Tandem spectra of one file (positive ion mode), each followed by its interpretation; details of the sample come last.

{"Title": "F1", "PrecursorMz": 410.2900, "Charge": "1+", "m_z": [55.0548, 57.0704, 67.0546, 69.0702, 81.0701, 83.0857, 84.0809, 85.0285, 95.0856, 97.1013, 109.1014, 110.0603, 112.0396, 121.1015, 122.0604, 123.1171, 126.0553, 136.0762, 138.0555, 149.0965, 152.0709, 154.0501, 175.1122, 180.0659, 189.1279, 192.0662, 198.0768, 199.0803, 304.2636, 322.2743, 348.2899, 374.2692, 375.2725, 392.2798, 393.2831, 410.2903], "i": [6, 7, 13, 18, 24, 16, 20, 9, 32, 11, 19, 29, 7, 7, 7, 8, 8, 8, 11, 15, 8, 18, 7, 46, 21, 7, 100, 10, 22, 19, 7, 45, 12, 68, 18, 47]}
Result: Ion formula C23H40NO5+; adduct and structure open. Confidence 0.96. Observed at 5.2 min.
Peak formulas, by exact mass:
- m/z 55.0548 C4H7+
- m/z 57.0704 C4H9+
- m/z 67.0546 C5H7+
- m/z 69.0702 C5H9+
- m/z 81.0701 C6H9+
- m/z 83.0857 C6H11+
- m/z 84.0809 C5H10N+
- m/z 85.0285 C4H5O2+
- m/z 95.0856 C7H11+
- m/z 97.1013 C7H13+
- m/z 109.1014 C8H13+
- m/z 110.0603 C6H8NO+
- m/z 112.0396 C5H6NO2+
- m/z 121.1015 C9H13+
- m/z 122.0604 C7H8NO+
- m/z 123.1171 C9H15+
- m/z 126.0553 C6H8NO2+
- m/z 136.0762 C8H10NO+
- m/z 138.0555 C7H8NO2+
- m/z 149.0965 C10H13O+
- m/z 152.0709 C8H10NO2+
- m/z 154.0501 C7H8NO3+
- m/z 175.1122 C12H15O+
- m/z 180.0659 C9H10NO3+
- m/z 189.1279 C13H17O+
- m/z 192.0662 C10H10NO3+
- m/z 198.0768 C9H12NO4+
- m/z 304.2636 C20H34NO+
- m/z 322.2743 C20H36NO2+ (loss of C3H4O3)
- m/z 348.2899 C22H38NO2+ (loss of CH2O3)
- m/z 374.2692 C23H36NO3+ (loss of 2 H2O)
- m/z 392.2798 C23H38NO4+ (loss of H2O)
- m/z 410.2903 C23H40NO5+ (precursor)

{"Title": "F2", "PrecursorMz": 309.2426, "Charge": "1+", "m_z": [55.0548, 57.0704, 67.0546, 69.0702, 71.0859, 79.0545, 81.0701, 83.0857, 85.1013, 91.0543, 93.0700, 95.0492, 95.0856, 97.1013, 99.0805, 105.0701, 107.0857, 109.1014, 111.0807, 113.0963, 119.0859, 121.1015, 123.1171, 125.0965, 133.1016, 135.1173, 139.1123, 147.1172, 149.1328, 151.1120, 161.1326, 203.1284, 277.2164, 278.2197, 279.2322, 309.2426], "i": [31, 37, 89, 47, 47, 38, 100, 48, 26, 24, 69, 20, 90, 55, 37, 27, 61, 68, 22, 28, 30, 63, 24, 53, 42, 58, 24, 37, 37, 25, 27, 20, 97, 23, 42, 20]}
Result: Ion formula C19H33O3+; adduct and structure open. Class: Fatty Acyls. Confidence 1.00. Observed at 5.3 min.
Peak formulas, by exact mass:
- m/z 55.0548 C4H7+
- m/z 57.0704 C4H9+
- m/z 67.0546 C5H7+
- m/z 69.0702 C5H9+
- m/z 71.0859 C5H11+
- m/z 79.0545 C6H7+
- m/z 81.0701 C6H9+
- m/z 83.0857 C6H11+
- m/z 85.1013 C6H13+
- m/z 91.0543 C7H7+
- m/z 93.0700 C7H9+
- m/z 95.0492 C6H7O+
- m/z 95.0856 C7H11+
- m/z 97.1013 C7H13+
- m/z 99.0805 C6H11O+
- m/z 105.0701 C8H9+
- m/z 107.0857 C8H11+
- m/z 109.1014 C8H13+
- m/z 111.0807 C7H11O+
- m/z 113.0963 C7H13O+
- m/z 119.0859 C9H11+
- m/z 121.1015 C9H13+
- m/z 123.1171 C9H15+
- m/z 125.0965 C8H13O+
- m/z 133.1016 C10H13+
- m/z 135.1173 C10H15+
- m/z 139.1123 C9H15O+
- m/z 147.1172 C11H15+
- m/z 149.1328 C11H17+
- m/z 151.1120 C10H15O+
- m/z 161.1326 C12H17+
- m/z 277.2164 C18H29O2+ (loss of CH4O)
- m/z 279.2322 C18H31O2+ (loss of CH2O)
- m/z 309.2426 C19H33O3+ (precursor)

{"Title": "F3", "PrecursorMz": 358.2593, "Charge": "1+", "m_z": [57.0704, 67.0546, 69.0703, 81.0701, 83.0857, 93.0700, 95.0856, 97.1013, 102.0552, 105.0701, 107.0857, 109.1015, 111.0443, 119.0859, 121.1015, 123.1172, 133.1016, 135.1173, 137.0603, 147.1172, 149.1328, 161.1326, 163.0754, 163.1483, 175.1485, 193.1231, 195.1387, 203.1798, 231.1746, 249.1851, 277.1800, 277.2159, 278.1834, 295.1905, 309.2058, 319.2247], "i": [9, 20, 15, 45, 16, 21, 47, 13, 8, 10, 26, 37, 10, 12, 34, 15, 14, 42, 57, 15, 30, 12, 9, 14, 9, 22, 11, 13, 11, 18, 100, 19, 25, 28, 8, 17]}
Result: Likely formula C19H32O5 ([M+NH4]+, ion C19H36NO5+). Confidence 0.94. Observed at 5.4 min.
Candidates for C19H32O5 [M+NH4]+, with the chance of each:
- 0.38 COC(=O)CCCCCCCCCCC1(OC)OC(=O)C(C)=C1C
- 0.62 none of these
Peak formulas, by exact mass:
- m/z 57.0704 C4H9+
- m/z 67.0546 C5H7+
- m/z 69.0703 C5H9+
- m/z 81.0701 C6H9+
- m/z 83.0857 C6H11+
- m/z 93.0700 C7H9+
- m/z 95.0856 C7H11+
- m/z 97.1013 C7H13+
- m/z 105.0701 C8H9+
- m/z 107.0857 C8H11+
- m/z 109.1015 C8H13+
- m/z 111.0443 C6H7O2+
- m/z 119.0859 C9H11+
- m/z 121.1015 C9H13+
- m/z 123.1172 C9H15+
- m/z 133.1016 C10H13+
- m/z 135.1173 C10H15+
- m/z 137.0603 C8H9O2+
- m/z 147.1172 C11H15+
- m/z 149.1328 C11H17+
- m/z 161.1326 C12H17+
- m/z 163.0754 C10H11O2+
- m/z 163.1483 C12H19+
- m/z 175.1485 C13H19+
- m/z 193.1231 C12H17O2+
- m/z 195.1387 C12H19O2+
- m/z 231.1746 C16H23O+
- m/z 249.1851 C16H25O2+
- m/z 277.1800 C17H25O3+ (loss of C2H11NO2)
- m/z 277.2159 C18H29O2+ (loss of CH7NO3)
- m/z 295.1905 C17H27O4+ (loss of C2H9NO)
- m/z 309.2058 C18H29O4+ (loss of CH7NO)

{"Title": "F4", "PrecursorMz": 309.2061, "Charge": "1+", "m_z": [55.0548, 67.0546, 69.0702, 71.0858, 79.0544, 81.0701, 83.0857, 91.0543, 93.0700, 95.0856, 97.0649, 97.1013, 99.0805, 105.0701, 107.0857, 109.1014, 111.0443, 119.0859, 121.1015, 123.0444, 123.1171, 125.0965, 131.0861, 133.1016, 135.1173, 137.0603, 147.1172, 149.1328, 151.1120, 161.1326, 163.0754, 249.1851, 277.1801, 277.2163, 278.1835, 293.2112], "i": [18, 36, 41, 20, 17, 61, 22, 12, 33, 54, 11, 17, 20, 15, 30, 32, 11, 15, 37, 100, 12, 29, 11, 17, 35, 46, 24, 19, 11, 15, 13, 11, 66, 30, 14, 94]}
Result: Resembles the [M+H]+ spectrum of FA 18:4 (m/z 277.2162); the precursor differs by +O2. (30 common, 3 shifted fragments) So [M+H]+ of C18H28O4. Treat the relationship as a lead only. Observed at 5.0 min.
Peak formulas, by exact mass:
- m/z 55.0548 C4H7+
- m/z 67.0546 C5H7+
- m/z 69.0702 C5H9+
- m/z 71.0858 C5H11+
- m/z 79.0544 C6H7+
- m/z 81.0701 C6H9+
- m/z 83.0857 C6H11+
- m/z 91.0543 C7H7+
- m/z 93.0700 C7H9+
- m/z 95.0856 C7H11+
- m/z 97.0649 C6H9O+
- m/z 105.0701 C8H9+
- m/z 107.0857 C8H11+
- m/z 109.1014 C8H13+
- m/z 111.0443 C6H7O2+
- m/z 119.0859 C9H11+
- m/z 121.1015 C9H13+
- m/z 123.0444 C7H7O2+
- m/z 123.1171 C9H15+
- m/z 131.0861 C10H11+
- m/z 133.1016 C10H13+
- m/z 135.1173 C10H15+
- m/z 137.0603 C8H9O2+
- m/z 147.1172 C11H15+
- m/z 149.1328 C11H17+
- m/z 151.1120 C10H15O+
- m/z 161.1326 C12H17+
- m/z 163.0754 C10H11O2+

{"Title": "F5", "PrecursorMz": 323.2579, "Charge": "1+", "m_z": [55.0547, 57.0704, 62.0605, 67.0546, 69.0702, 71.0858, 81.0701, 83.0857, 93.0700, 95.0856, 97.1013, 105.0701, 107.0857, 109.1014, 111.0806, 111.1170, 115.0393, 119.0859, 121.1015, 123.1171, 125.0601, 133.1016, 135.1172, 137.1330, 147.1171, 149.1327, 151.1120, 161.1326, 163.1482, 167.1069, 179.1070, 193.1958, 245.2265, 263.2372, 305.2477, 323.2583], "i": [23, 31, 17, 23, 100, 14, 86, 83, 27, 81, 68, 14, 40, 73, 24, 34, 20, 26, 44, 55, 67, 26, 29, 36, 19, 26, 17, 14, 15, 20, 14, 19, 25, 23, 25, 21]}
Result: Ion formula C20H35O3+; adduct and structure open. Confidence 1.00. Observed at 5.2 min.
Peak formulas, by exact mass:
- m/z 55.0547 C4H7+
- m/z 57.0704 C4H9+
- m/z 67.0546 C5H7+
- m/z 69.0702 C5H9+
- m/z 71.0858 C5H11+
- m/z 81.0701 C6H9+
- m/z 83.0857 C6H11+
- m/z 93.0700 C7H9+
- m/z 95.0856 C7H11+
- m/z 97.1013 C7H13+
- m/z 105.0701 C8H9+
- m/z 107.0857 C8H11+
- m/z 109.1014 C8H13+
- m/z 111.0806 C7H11O+
- m/z 111.1170 C8H15+
- m/z 115.0393 C5H7O3+
- m/z 119.0859 C9H11+
- m/z 121.1015 C9H13+
- m/z 123.1171 C9H15+
- m/z 125.0601 C7H9O2+
- m/z 133.1016 C10H13+
- m/z 135.1172 C10H15+
- m/z 137.1330 C10H17+
- m/z 147.1171 C11H15+
- m/z 149.1327 C11H17+
- m/z 151.1120 C10H15O+
- m/z 161.1326 C12H17+
- m/z 163.1482 C12H19+
- m/z 167.1069 C10H15O2+
- m/z 179.1070 C11H15O2+
- m/z 193.1958 C14H25+
- m/z 245.2265 C18H29+ (loss of C2H6O3)
- m/z 263.2372 C18H31O+ (loss of C2H4O2)
- m/z 305.2477 C20H33O2+ (loss of H2O)
- m/z 323.2583 C20H35O3+ (precursor)

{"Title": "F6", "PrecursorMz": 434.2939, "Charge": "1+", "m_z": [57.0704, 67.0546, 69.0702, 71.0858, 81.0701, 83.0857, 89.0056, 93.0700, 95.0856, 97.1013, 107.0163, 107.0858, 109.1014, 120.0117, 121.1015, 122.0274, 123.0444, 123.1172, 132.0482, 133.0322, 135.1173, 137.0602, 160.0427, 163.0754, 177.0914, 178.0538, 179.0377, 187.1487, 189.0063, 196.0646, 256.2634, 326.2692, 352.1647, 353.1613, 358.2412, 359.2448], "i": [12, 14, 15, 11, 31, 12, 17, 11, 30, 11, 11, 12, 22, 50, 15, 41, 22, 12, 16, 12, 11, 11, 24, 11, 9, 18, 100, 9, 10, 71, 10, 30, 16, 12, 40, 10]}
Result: Likely formula C22H43NO5S ([M+H]+, ion C22H44NO5S+). Class: Carboxylic acids and derivatives. Confidence 0.95. Observed at 5.4 min.
Candidates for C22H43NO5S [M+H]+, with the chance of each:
- 0.50 CCCCCCCCCCCCCCCC(=O)NC(CSCC(O)CO)C(=O)O
- 0.09 CCCCCCCCCCCCCCCC(=O)NC(CSC(CO)CO)C(=O)O
- 0.41 none of these
Peak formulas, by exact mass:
- m/z 57.0704 C4H9+
- m/z 67.0546 C5H7+
- m/z 69.0702 C5H9+
- m/z 71.0858 C5H11+
- m/z 81.0701 C6H9+
- m/z 83.0857 C6H11+
- m/z 89.0056 C3H5OS+
- m/z 93.0700 C7H9+
- m/z 95.0856 C7H11+
- m/z 97.1013 C7H13+
- m/z 107.0163 C3H7O2S+
- m/z 107.0858 C8H11+
- m/z 109.1014 C8H13+
- m/z 120.0117 C3H6NO2S+
- m/z 121.1015 C9H13+
- m/z 122.0274 C3H8NO2S+
- m/z 123.0444 C7H7O2+
- m/z 123.1172 C9H15+
- m/z 132.0482 C5H10NOS+
- m/z 133.0322 C5H9O2S+
- m/z 135.1173 C10H15+
- m/z 137.0602 C8H9O2+
- m/z 160.0427 C6H10NO2S+
- m/z 163.0754 C10H11O2+
- m/z 177.0914 C11H13O2+
- m/z 178.0538 C6H12NO3S+
- m/z 179.0377 C6H11O4S+
- m/z 187.1487 C14H19+
- m/z 196.0646 C6H14NO4S+
- m/z 256.2634 C16H34NO+
- m/z 326.2692 C19H36NO3+
- m/z 358.2412 C19H36NO3S+ (loss of C3H8O2)

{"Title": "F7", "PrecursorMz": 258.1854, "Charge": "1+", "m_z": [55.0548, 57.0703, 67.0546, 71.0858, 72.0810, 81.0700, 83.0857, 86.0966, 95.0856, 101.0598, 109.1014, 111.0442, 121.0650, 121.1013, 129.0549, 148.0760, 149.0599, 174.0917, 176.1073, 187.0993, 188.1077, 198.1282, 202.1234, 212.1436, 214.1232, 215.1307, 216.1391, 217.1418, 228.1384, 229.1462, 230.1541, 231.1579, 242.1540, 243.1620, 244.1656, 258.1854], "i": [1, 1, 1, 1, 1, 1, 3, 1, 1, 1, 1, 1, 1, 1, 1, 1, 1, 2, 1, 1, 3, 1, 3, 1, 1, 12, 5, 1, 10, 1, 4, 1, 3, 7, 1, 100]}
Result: Ion formula C17H24NO+; adduct and structure open. Confidence 0.99. Observed at 5.4 min.
Peak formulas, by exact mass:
- m/z 55.0548 C4H7+
- m/z 57.0703 C4H9+
- m/z 67.0546 C5H7+
- m/z 71.0858 C5H11+
- m/z 72.0810 C4H10N+
- m/z 81.0700 C6H9+
- m/z 83.0857 C6H11+
- m/z 86.0966 C5H12N+
- m/z 95.0856 C7H11+
- m/z 109.1014 C8H13+
- m/z 121.0650 C8H9O+
- m/z 121.1013 C9H13+
- m/z 148.0760 C9H10NO+
- m/z 174.0917 C11H12NO+ (loss of C6H12)
- m/z 176.1073 C11H14NO+ (loss of C6H10)
- m/z 188.1077 C12H14NO+ (loss of C5H10)
- m/z 198.1282 C14H16N+ (loss of C3H8O)
- m/z 202.1234 C13H16NO+ (loss of C4H8)
- m/z 212.1436 C15H18N+ (loss of C2H6O)
- m/z 214.1232 C14H16NO+ (loss of C3H8)
- m/z 215.1307 C14H17NO+•
- m/z 216.1391 C14H18NO+ (loss of C3H6)
- m/z 228.1384 C15H18NO+ (loss of C2H6)
- m/z 229.1462 C15H19NO+•
- m/z 230.1541 C15H20NO+ (loss of C2H4)
- m/z 242.1540 C16H20NO+ (loss of CH4)
- m/z 243.1620 C16H21NO+•
- m/z 258.1854 C17H24NO+ (precursor)

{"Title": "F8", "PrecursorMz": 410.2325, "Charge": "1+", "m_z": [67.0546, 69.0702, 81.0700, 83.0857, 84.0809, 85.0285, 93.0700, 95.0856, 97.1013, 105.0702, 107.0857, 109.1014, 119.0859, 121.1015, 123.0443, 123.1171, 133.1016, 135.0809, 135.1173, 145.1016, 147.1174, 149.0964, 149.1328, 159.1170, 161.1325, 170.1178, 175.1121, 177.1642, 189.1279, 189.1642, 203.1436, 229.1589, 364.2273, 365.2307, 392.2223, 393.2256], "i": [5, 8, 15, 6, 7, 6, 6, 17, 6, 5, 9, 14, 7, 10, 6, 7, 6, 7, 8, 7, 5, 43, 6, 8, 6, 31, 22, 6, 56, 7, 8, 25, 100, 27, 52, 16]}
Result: Ion formula C25H32NO4+; adduct and structure open. Confidence 0.98. Observed at 5.1 min.
Peak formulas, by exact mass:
- m/z 67.0546 C5H7+
- m/z 69.0702 C5H9+
- m/z 81.0700 C6H9+
- m/z 83.0857 C6H11+
- m/z 84.0809 C5H10N+
- m/z 85.0285 C4H5O2+
- m/z 93.0700 C7H9+
- m/z 95.0856 C7H11+
- m/z 97.1013 C7H13+
- m/z 105.0702 C8H9+
- m/z 107.0857 C8H11+
- m/z 109.1014 C8H13+
- m/z 119.0859 C9H11+
- m/z 121.1015 C9H13+
- m/z 123.0443 C7H7O2+
- m/z 123.1171 C9H15+
- m/z 133.1016 C10H13+
- m/z 135.0809 C9H11O+
- m/z 135.1173 C10H15+
- m/z 145.1016 C11H13+
- m/z 147.1174 C11H15+
- m/z 149.0964 C10H13O+
- m/z 149.1328 C11H17+
- m/z 159.1170 C12H15+
- m/z 161.1325 C12H17+
- m/z 170.1178 C9H16NO2+
- m/z 175.1121 C12H15O+
- m/z 177.1642 C13H21+
- m/z 189.1279 C13H17O+
- m/z 189.1642 C14H21+
- m/z 203.1436 C14H19O+
- m/z 229.1589 C16H21O+
- m/z 364.2273 C24H30NO2+ (loss of CH2O2)
- m/z 392.2223 C25H30NO3+ (loss of H2O)

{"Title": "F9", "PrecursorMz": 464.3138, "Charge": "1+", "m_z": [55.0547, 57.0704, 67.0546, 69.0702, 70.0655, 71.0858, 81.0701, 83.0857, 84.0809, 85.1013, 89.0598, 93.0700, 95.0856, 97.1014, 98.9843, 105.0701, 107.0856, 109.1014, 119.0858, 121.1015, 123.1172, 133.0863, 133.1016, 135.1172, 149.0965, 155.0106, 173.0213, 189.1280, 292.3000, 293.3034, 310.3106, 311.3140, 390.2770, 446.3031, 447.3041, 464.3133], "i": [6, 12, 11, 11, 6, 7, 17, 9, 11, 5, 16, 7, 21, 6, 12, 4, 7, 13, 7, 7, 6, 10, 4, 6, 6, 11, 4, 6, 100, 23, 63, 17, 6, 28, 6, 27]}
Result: Level 3: C23H46NO6P | [M+H]+ | LPE O-18:2 or isomer. (ether lysophosphatidylethanolamine). Observed at 5.3 min.
Peak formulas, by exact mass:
- m/z 70.0655 C4H8N+
- m/z 71.0858 C5H11+
- m/z 81.0701 C6H9+
- m/z 83.0857 C6H11+
- m/z 84.0809 C5H10N+
- m/z 93.0700 C7H9+
- m/z 95.0856 C7H11+
- m/z 97.1014 C7H13+
- m/z 98.9843 H4O4P+
- m/z 107.0856 C8H11+
- m/z 109.1014 C8H13+
- m/z 121.1015 C9H13+
- m/z 123.1172 C9H15+
- m/z 135.1172 C10H15+
- m/z 155.0106 C3H8O5P+
- m/z 292.3000 C20H38N+
- m/z 310.3106 C20H40NO+
- m/z 390.2770 C20H41NO4P+ (loss of C3H6O2)
- m/z 446.3031 C23H45NO5P+ (loss of H2O)
- m/z 464.3133 C23H47NO6P+ (precursor)

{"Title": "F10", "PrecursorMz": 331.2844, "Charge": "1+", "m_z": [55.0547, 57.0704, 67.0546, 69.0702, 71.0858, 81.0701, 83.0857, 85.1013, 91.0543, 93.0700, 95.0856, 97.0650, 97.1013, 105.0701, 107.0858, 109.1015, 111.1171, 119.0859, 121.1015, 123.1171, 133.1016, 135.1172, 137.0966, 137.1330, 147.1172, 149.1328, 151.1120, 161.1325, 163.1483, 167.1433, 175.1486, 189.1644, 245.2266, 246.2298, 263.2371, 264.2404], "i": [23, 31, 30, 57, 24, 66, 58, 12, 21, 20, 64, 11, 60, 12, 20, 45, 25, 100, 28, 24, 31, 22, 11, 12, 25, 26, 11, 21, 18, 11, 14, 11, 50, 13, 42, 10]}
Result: Likely formula C19H38O4 ([M+H]+, ion C19H39O4+). Class: Fatty Acyls. Confidence 0.99. Observed at 5.4 min.
Peak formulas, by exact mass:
- m/z 55.0547 C4H7+
- m/z 57.0704 C4H9+
- m/z 67.0546 C5H7+
- m/z 69.0702 C5H9+
- m/z 71.0858 C5H11+
- m/z 81.0701 C6H9+
- m/z 83.0857 C6H11+
- m/z 85.1013 C6H13+
- m/z 91.0543 C7H7+
- m/z 93.0700 C7H9+
- m/z 95.0856 C7H11+
- m/z 97.0650 C6H9O+
- m/z 97.1013 C7H13+
- m/z 105.0701 C8H9+
- m/z 107.0858 C8H11+
- m/z 109.1015 C8H13+
- m/z 111.1171 C8H15+
- m/z 119.0859 C9H11+
- m/z 121.1015 C9H13+
- m/z 123.1171 C9H15+
- m/z 133.1016 C10H13+
- m/z 135.1172 C10H15+
- m/z 137.0966 C9H13O+
- m/z 137.1330 C10H17+
- m/z 147.1172 C11H15+
- m/z 149.1328 C11H17+
- m/z 151.1120 C10H15O+
- m/z 161.1325 C12H17+
- m/z 163.1483 C12H19+
- m/z 167.1433 C11H19O+
- m/z 175.1486 C13H19+
- m/z 245.2266 C18H29+ (loss of CH10O4)
- m/z 263.2371 C18H31O+ (loss of CH8O3)

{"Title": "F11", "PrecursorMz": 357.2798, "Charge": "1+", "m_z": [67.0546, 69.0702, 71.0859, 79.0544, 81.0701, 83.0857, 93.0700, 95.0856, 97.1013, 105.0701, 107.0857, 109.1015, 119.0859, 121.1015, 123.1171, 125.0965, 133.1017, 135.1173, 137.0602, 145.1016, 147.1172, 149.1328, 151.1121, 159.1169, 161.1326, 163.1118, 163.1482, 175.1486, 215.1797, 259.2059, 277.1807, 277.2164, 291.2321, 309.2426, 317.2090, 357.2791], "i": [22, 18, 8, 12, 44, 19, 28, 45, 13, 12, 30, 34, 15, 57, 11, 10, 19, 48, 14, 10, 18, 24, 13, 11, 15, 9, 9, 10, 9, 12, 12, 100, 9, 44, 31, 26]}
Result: Ion formula probably C24H37O2+. Confidence 0.84. Observed at 5.3 min.
Peak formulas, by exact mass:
- m/z 67.0546 C5H7+
- m/z 69.0702 C5H9+
- m/z 71.0859 C5H11+
- m/z 79.0544 C6H7+
- m/z 81.0701 C6H9+
- m/z 83.0857 C6H11+
- m/z 93.0700 C7H9+
- m/z 95.0856 C7H11+
- m/z 97.1013 C7H13+
- m/z 105.0701 C8H9+
- m/z 107.0857 C8H11+
- m/z 109.1015 C8H13+
- m/z 119.0859 C9H11+
- m/z 121.1015 C9H13+
- m/z 123.1171 C9H15+
- m/z 125.0965 C8H13O+
- m/z 133.1017 C10H13+
- m/z 135.1173 C10H15+
- m/z 137.0602 C8H9O2+
- m/z 145.1016 C11H13+
- m/z 147.1172 C11H15+
- m/z 149.1328 C11H17+
- m/z 151.1121 C10H15O+
- m/z 159.1169 C12H15+
- m/z 161.1326 C12H17+
- m/z 163.1118 C11H15O+
- m/z 163.1482 C12H19+
- m/z 175.1486 C13H19+
- m/z 215.1797 C16H23+
- m/z 259.2059 C18H27O+ (loss of C6H10O)
- m/z 277.2164 C18H29O2+ (loss of C6H8)
- m/z 291.2321 C19H31O2+ (loss of C5H6)
- m/z 357.2791 C24H37O2+ (precursor)

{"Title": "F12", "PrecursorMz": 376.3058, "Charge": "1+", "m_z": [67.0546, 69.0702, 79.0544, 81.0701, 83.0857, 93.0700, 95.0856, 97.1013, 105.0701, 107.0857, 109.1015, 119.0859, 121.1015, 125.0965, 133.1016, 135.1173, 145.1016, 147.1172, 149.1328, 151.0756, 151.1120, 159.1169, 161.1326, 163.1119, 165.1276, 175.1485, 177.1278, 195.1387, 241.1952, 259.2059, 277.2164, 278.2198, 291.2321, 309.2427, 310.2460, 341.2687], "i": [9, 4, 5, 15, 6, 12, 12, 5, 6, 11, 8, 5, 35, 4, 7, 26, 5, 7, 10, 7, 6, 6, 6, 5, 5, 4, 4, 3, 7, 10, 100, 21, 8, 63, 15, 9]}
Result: Likely formula C20H38O5 ([M+NH4]+, ion C20H42NO5+). Class: Fatty Acyls. Confidence 0.98. Observed at 5.3 min.
Peak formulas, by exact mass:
- m/z 67.0546 C5H7+
- m/z 79.0544 C6H7+
- m/z 81.0701 C6H9+
- m/z 83.0857 C6H11+
- m/z 93.0700 C7H9+
- m/z 95.0856 C7H11+
- m/z 97.1013 C7H13+
- m/z 105.0701 C8H9+
- m/z 107.0857 C8H11+
- m/z 109.1015 C8H13+
- m/z 119.0859 C9H11+
- m/z 121.1015 C9H13+
- m/z 133.1016 C10H13+
- m/z 135.1173 C10H15+
- m/z 145.1016 C11H13+
- m/z 147.1172 C11H15+
- m/z 149.1328 C11H17+
- m/z 151.0756 C9H11O2+
- m/z 151.1120 C10H15O+
- m/z 159.1169 C12H15+
- m/z 161.1326 C12H17+
- m/z 163.1119 C11H15O+
- m/z 165.1276 C11H17O+
- m/z 177.1278 C12H17O+
- m/z 259.2059 C18H27O+
- m/z 277.2164 C18H29O2+ (loss of C2H13NO3)
- m/z 291.2321 C19H31O2+ (loss of CH11NO3)
- m/z 309.2427 C19H33O3+ (loss of CH9NO2)
- m/z 341.2687 C20H37O4+ (loss of H2O + NH3)

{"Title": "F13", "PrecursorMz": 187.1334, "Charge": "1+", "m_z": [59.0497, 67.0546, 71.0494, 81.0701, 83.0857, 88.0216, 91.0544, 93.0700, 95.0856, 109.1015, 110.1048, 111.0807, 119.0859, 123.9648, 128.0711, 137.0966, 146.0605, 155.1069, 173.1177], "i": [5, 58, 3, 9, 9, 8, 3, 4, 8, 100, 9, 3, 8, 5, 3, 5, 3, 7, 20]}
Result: Likely formula C10H18O3 ([M+H]+, ion C10H19O3+). Confidence 0.97. Observed at 5.2 min.
Candidates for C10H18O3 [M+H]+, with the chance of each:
- 0.33 Methyl 9-oxononanoate, COC(=O)CCCCCCCC=O
- 0.67 none of these
Peak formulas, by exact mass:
- m/z 59.0497 C3H7O+
- m/z 67.0546 C5H7+
- m/z 81.0701 C6H9+
- m/z 83.0857 C6H11+
- m/z 95.0856 C7H11+ (loss of C3H8O3)
- m/z 109.1015 C8H13+ (loss of C2H6O3)
- m/z 119.0859 C9H11+ (loss of CH8O3)
- m/z 137.0966 C9H13O+ (loss of CH6O2)
- m/z 155.1069 C9H15O2+ (loss of CH4O)
- m/z 173.1177 C9H17O3+ (loss of CH2)

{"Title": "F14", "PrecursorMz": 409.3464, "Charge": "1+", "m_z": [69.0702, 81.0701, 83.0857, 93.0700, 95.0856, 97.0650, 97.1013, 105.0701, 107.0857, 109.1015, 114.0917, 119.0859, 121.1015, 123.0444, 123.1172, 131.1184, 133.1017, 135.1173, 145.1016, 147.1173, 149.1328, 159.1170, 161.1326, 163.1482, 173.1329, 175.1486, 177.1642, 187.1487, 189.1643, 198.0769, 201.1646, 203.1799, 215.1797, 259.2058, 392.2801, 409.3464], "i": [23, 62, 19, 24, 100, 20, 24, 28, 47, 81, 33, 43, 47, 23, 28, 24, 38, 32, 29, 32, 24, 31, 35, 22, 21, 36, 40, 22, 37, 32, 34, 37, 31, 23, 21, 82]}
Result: Ion formula C29H45O+; adduct and structure open. Confidence 1.00. Observed at 5.2 min.
Peak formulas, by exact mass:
- m/z 69.0702 C5H9+
- m/z 81.0701 C6H9+
- m/z 83.0857 C6H11+
- m/z 93.0700 C7H9+
- m/z 95.0856 C7H11+
- m/z 97.0650 C6H9O+
- m/z 97.1013 C7H13+
- m/z 105.0701 C8H9+
- m/z 107.0857 C8H11+
- m/z 109.1015 C8H13+
- m/z 119.0859 C9H11+
- m/z 121.1015 C9H13+
- m/z 123.1172 C9H15+
- m/z 133.1017 C10H13+
- m/z 135.1173 C10H15+
- m/z 145.1016 C11H13+
- m/z 147.1173 C11H15+
- m/z 149.1328 C11H17+
- m/z 159.1170 C12H15+
- m/z 161.1326 C12H17+
- m/z 163.1482 C12H19+
- m/z 173.1329 C13H17+
- m/z 175.1486 C13H19+
- m/z 177.1642 C13H21+
- m/z 187.1487 C14H19+
- m/z 189.1643 C14H21+
- m/z 201.1646 C15H21+
- m/z 203.1799 C15H23+
- m/z 215.1797 C16H23+
- m/z 259.2058 C18H27O+
- m/z 409.3464 C29H45O+ (precursor)

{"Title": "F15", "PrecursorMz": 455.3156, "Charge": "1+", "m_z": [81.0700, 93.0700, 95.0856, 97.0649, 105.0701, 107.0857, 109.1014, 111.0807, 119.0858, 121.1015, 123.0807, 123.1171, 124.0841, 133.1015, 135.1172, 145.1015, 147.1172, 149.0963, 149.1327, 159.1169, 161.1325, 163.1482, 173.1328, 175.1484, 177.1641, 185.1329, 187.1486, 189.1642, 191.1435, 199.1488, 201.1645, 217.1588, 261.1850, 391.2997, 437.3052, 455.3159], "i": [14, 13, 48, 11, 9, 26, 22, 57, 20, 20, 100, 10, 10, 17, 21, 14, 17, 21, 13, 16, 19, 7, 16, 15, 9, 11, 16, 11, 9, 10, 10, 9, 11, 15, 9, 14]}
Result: Level 3: related to the [M+H-H2O]+ ion of enoxolone, CC1(C(=O)O)CCC2(C)CCC3(C)C(=CC(=O)C4C5(C)CCC(O)C(C)(C)C5CCC43C)C2C1, with +O -CH2 (+1.9793 Da). (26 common, 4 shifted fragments) That gives C29H43O4+. Treat the relationship as a lead only. Observed at 5.1 min.
Peak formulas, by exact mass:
- m/z 81.0700 C6H9+
- m/z 93.0700 C7H9+
- m/z 95.0856 C7H11+
- m/z 97.0649 C6H9O+
- m/z 105.0701 C8H9+
- m/z 107.0857 C8H11+
- m/z 109.1014 C8H13+
- m/z 111.0807 C7H11O+
- m/z 119.0858 C9H11+
- m/z 121.1015 C9H13+
- m/z 123.0807 C8H11O+
- m/z 123.1171 C9H15+
- m/z 133.1015 C10H13+
- m/z 135.1172 C10H15+
- m/z 145.1015 C11H13+
- m/z 147.1172 C11H15+
- m/z 149.0963 C10H13O+
- m/z 149.1327 C11H17+
- m/z 159.1169 C12H15+
- m/z 161.1325 C12H17+
- m/z 163.1482 C12H19+
- m/z 173.1328 C13H17+
- m/z 175.1484 C13H19+
- m/z 185.1329 C14H17+
- m/z 187.1486 C14H19+
- m/z 189.1642 C14H21+
- m/z 191.1435 C13H19O+
- m/z 199.1488 C15H19+
- m/z 201.1645 C15H21+
- m/z 217.1588 C15H21O+
- m/z 437.3052 C29H41O3+ (loss of H2O)
- m/z 455.3159 C29H43O4+ (precursor)

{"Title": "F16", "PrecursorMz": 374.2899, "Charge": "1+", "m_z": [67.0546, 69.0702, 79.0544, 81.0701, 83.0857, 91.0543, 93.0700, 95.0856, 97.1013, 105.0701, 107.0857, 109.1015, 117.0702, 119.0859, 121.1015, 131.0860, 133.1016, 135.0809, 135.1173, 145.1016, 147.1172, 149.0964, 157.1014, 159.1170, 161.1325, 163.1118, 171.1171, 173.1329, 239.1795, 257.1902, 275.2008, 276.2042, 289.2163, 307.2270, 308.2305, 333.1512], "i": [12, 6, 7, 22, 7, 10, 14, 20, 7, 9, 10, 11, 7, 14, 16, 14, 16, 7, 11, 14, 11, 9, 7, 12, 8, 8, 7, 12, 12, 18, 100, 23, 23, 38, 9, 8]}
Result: Likely formula C20H36O5 ([M+NH4]+, ion C20H40NO5+). Class: Fatty Acyls. Confidence 0.96. Observed at 5.2 min.
Peak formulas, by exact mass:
- m/z 67.0546 C5H7+
- m/z 69.0702 C5H9+
- m/z 79.0544 C6H7+
- m/z 81.0701 C6H9+
- m/z 83.0857 C6H11+
- m/z 91.0543 C7H7+
- m/z 93.0700 C7H9+
- m/z 95.0856 C7H11+
- m/z 97.1013 C7H13+
- m/z 105.0701 C8H9+
- m/z 107.0857 C8H11+
- m/z 109.1015 C8H13+
- m/z 117.0702 C9H9+
- m/z 119.0859 C9H11+
- m/z 121.1015 C9H13+
- m/z 131.0860 C10H11+
- m/z 133.1016 C10H13+
- m/z 135.0809 C9H11O+
- m/z 135.1173 C10H15+
- m/z 145.1016 C11H13+
- m/z 147.1172 C11H15+
- m/z 149.0964 C10H13O+
- m/z 157.1014 C12H13+
- m/z 159.1170 C12H15+
- m/z 161.1325 C12H17+
- m/z 163.1118 C11H15O+
- m/z 171.1171 C13H15+
- m/z 173.1329 C13H17+
- m/z 257.1902 C18H25O+
- m/z 275.2008 C18H27O2+ (loss of C2H13NO3)
- m/z 289.2163 C19H29O2+ (loss of CH11NO3)
- m/z 307.2270 C19H31O3+ (loss of CH9NO2)

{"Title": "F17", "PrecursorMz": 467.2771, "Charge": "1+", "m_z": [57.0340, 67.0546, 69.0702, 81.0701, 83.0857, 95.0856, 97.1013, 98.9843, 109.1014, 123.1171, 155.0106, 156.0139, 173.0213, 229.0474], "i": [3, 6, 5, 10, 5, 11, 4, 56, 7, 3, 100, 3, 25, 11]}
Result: Ion formula C22H44O8P+; adduct and structure open. Class: Glycerophospholipids. Confidence 0.99. Observed at 5.1 min.
Peak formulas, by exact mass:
- m/z 67.0546 C5H7+
- m/z 69.0702 C5H9+
- m/z 81.0701 C6H9+
- m/z 83.0857 C6H11+
- m/z 95.0856 C7H11+
- m/z 98.9843 H4O4P+
- m/z 109.1014 C8H13+
- m/z 155.0106 C3H8O5P+
- m/z 173.0213 C3H10O6P+
- m/z 229.0474 C6H14O7P+

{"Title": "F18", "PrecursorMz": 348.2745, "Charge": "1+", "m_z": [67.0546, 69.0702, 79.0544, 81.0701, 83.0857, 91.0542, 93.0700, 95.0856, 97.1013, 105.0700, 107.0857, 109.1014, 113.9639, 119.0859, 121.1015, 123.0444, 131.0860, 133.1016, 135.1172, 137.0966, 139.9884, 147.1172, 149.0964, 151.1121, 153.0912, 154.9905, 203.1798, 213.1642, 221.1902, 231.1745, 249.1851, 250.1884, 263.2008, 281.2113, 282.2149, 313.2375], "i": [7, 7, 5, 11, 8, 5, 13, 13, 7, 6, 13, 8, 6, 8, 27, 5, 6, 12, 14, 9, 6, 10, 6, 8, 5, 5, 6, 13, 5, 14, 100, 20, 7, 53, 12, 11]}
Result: Likely formula C18H34O5 ([M+NH4]+, ion C18H38NO5+). Class: Fatty Acyls. Confidence 0.96. Observed at 5.1 min.
Candidates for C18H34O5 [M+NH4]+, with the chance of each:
- 0.11 COC(=O)CCCCCCCC(O)CCCCCCC(=O)OC (in silico)
- 0.03 COC(=O)CCCCCCCCC(O)CCCCCC(=O)OC (in silico)
- 0.86 none of these
Peak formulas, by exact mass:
- m/z 67.0546 C5H7+
- m/z 69.0702 C5H9+
- m/z 79.0544 C6H7+
- m/z 81.0701 C6H9+
- m/z 83.0857 C6H11+
- m/z 91.0542 C7H7+
- m/z 93.0700 C7H9+
- m/z 95.0856 C7H11+
- m/z 97.1013 C7H13+
- m/z 105.0700 C8H9+
- m/z 107.0857 C8H11+
- m/z 109.1014 C8H13+
- m/z 119.0859 C9H11+
- m/z 121.1015 C9H13+
- m/z 123.0444 C7H7O2+
- m/z 131.0860 C10H11+
- m/z 133.1016 C10H13+
- m/z 135.1172 C10H15+
- m/z 137.0966 C9H13O+
- m/z 147.1172 C11H15+
- m/z 149.0964 C10H13O+
- m/z 151.1121 C10H15O+
- m/z 153.0912 C9H13O2+
- m/z 203.1798 C15H23+
- m/z 221.1902 C15H25O+
- m/z 231.1745 C16H23O+
- m/z 249.1851 C16H25O2+ (loss of C2H13NO3)
- m/z 263.2008 C17H27O2+ (loss of CH11NO3)
- m/z 281.2113 C17H29O3+ (loss of CH9NO2)
- m/z 313.2375 C18H33O4+ (loss of H2O + NH3)

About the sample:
Organism or sample type: Mus musculus
Mass spectrometer: Q-Exactive
Material: feces
Genotype: Apoe knockout
Dataset: ApoEKO IHC mousegut
Repository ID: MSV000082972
